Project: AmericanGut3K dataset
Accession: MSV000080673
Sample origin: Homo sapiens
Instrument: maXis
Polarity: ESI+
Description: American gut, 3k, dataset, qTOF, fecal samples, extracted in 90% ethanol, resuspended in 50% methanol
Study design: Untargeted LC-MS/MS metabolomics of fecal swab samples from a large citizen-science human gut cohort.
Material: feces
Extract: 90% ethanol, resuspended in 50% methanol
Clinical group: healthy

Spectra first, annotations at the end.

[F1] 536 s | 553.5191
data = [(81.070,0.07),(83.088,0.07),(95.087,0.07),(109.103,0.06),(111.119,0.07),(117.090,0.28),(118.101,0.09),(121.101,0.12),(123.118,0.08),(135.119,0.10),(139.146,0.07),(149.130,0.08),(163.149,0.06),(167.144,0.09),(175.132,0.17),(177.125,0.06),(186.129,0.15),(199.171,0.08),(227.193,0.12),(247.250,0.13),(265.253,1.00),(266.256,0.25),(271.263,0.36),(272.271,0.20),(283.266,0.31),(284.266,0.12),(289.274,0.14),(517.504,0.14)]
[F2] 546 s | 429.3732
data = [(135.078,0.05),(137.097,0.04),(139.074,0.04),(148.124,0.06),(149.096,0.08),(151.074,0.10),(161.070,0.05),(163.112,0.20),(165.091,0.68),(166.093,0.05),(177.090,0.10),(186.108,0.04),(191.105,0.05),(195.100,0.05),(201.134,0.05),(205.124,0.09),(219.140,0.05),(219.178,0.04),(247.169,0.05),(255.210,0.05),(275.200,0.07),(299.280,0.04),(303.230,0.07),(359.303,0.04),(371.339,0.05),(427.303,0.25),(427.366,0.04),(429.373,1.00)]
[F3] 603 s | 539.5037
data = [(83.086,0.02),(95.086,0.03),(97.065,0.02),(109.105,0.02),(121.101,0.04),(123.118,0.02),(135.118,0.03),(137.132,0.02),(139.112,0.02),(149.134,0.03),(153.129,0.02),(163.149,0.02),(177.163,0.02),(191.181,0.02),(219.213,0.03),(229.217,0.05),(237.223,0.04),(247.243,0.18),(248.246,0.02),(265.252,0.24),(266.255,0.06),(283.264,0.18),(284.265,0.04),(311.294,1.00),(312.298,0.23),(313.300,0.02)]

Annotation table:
F1 (553.5191): Ion formula C35H69O4+; adduct and structure open.
F2 (429.3732): Ion formula C29H49O2+; adduct and structure open.
F3 (539.5037): Ion formula C34H67O4+; adduct and structure open. Class: Fatty Acyls.
